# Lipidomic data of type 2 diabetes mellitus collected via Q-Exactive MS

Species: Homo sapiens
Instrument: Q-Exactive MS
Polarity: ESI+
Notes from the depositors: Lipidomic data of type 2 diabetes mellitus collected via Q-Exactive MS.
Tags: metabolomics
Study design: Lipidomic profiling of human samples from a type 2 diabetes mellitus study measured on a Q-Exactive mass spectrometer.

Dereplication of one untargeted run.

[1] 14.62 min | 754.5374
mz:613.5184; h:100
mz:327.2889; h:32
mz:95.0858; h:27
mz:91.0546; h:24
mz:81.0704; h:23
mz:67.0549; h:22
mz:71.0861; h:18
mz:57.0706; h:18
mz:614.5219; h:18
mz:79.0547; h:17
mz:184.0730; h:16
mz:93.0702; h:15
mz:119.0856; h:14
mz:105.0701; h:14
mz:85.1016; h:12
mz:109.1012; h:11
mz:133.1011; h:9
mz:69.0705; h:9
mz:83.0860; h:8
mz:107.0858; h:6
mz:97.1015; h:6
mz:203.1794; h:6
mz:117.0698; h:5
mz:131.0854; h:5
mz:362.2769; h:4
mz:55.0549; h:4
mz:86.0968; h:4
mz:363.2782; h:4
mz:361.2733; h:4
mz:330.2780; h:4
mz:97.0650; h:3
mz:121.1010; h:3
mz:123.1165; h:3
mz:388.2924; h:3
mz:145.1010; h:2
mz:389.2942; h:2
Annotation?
The ion is C42H77NO8P+. (p = 1.00).
Annotated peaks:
  613.5184: C40H69O4+
  203.1794: C15H23+
  184.0730: C5H15NO4P+
  133.1011: C10H13+
  131.0854: C10H11+
  119.0856: C9H11+
  117.0698: C9H9+
  109.1012: C8H13+
  107.0858: C8H11+
  105.0701: C8H9+
  97.1015: C7H13+
  95.0858: C7H11+
  93.0702: C7H9+
  91.0546: C7H7+
  85.1016: C6H13+
  83.0860: C6H11+
  81.0704: C6H9+
  79.0547: C6H7+
  71.0861: C5H11+
  69.0705: C5H9+
  67.0549: C5H7+
  57.0706: C4H9+

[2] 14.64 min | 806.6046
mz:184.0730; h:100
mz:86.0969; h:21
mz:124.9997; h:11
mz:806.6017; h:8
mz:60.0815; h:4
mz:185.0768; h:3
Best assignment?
The ion is C47H85NO7P+. (p = 0.99).
Annotated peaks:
  806.6017: C47H85NO7P+ (precursor)
  184.0730: C5H15NO4P+
  124.9997: C2H6O4P+
  86.0969: C5H12N+
  60.0815: C3H10N+

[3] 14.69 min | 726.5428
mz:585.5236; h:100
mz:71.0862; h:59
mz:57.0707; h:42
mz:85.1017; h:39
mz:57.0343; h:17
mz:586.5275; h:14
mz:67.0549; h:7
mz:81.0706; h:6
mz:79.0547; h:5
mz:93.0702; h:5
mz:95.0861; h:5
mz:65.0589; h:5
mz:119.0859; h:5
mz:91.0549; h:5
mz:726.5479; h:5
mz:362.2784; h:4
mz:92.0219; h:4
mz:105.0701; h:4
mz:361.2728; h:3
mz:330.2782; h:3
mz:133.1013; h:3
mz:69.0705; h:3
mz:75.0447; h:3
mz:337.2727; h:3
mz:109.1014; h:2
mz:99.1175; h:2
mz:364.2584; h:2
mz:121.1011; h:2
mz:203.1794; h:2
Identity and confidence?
The ion is C41H77NO7P+. Class: Glycerophospholipids. (p = 0.98).
Annotated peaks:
  726.5479: C41H77NO7P+ (precursor)
  585.5236: C39H69O3+
  119.0859: C9H11+
  95.0861: C7H11+
  93.0702: C7H9+
  91.0549: C7H7+
  85.1017: C6H13+
  81.0706: C6H9+
  79.0547: C6H7+
  71.0862: C5H11+
  67.0549: C5H7+
  57.0707: C4H9+
  57.0343: C3H5O+

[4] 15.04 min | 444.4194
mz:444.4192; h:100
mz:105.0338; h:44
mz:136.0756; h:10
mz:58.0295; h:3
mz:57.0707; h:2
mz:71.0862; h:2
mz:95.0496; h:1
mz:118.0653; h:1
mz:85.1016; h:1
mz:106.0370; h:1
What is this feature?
Ion C30H54NO+, likely [M+H]+ of C30H53NO; structure open. Class: Benzene and substituted derivatives. (p = 0.98).
Candidates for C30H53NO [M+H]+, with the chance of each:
  CCCCCCCCCCCCCCCCCCCCCCN(C)C(=O)c1ccccc1 (in silico): 0.18
  other: 0.82
Annotated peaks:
  444.4192: C30H54NO+ (precursor)
  136.0756: C8H10NO+
  105.0338: C7H5O+
  58.0295: C2H4NO+

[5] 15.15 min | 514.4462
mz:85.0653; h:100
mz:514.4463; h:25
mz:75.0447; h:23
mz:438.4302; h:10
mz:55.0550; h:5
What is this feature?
Ion formula probably C30H60NO5+. (p = 0.71).
Annotated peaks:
  514.4463: C30H60NO5+ (precursor)
  438.4302: C28H56NO2+ (C2H4O3 lost)
  85.0653: C5H9O+
  75.0447: C3H7O2+
  55.0550: C4H7+

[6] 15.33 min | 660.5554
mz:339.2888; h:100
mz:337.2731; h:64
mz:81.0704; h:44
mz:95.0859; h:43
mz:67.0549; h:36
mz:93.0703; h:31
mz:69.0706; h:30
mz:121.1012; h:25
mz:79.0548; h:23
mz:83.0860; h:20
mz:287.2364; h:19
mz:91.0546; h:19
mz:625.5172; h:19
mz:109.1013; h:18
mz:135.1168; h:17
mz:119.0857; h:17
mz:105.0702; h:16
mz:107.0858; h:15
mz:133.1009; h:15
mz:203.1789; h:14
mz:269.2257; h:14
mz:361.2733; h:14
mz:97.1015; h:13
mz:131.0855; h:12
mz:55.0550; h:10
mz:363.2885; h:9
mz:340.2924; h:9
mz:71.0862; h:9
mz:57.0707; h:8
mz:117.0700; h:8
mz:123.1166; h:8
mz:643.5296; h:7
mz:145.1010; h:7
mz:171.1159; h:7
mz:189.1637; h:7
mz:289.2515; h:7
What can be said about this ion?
Level 3: DG 38:5 | C41H70O5 | [M+NH4]+. Only the total of carbons and double bonds is known.
Annotated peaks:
  643.5296: C41H71O5+ (NH3 lost)
  189.1637: C14H21+
  145.1010: C11H13+
  135.1168: C10H15+
  133.1009: C10H13+
  131.0855: C10H11+
  123.1166: C9H15+
  121.1012: C9H13+
  119.0857: C9H11+
  117.0700: C9H9+
  109.1013: C8H13+
  107.0858: C8H11+
  105.0702: C8H9+
  97.1015: C7H13+
  95.0859: C7H11+
  93.0703: C7H9+
  91.0546: C7H7+
  83.0860: C6H11+
  81.0704: C6H9+
  79.0548: C6H7+
  71.0862: C5H11+
  69.0706: C5H9+
  67.0549: C5H7+
  57.0707: C4H9+
  55.0550: C4H7+

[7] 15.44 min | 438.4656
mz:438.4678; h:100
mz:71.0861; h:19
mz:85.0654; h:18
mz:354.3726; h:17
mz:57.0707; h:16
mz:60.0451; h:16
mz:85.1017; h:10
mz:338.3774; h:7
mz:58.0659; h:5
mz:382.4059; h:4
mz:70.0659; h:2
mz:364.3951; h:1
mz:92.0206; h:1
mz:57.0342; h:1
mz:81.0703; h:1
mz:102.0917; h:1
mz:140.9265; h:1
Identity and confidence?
The ion is C29H60NO+. (p = 0.97).
Annotated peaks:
  438.4678: C29H60NO+ (precursor)
  382.4059: C25H52NO+ (C4H8 lost)
  364.3951: C25H50N+ (C4H10O lost)
  102.0917: C5H12NO+
  85.1017: C6H13+
  85.0654: C5H9O+
  81.0703: C6H9+
  71.0861: C5H11+
  70.0659: C4H8N+
  60.0451: C2H6NO+
  58.0659: C3H8N+
  57.0707: C4H9+
  57.0342: C3H5O+

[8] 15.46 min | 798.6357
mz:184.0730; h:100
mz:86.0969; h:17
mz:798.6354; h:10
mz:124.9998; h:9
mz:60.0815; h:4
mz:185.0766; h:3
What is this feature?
Lipid: PC O-38:3 (C46H88NO7P, [M+H]+).
Annotated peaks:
  798.6354: C46H89NO7P+ (precursor)
  184.0730: C5H15NO4P+
  124.9998: C2H6O4P+
  86.0969: C5H12N+
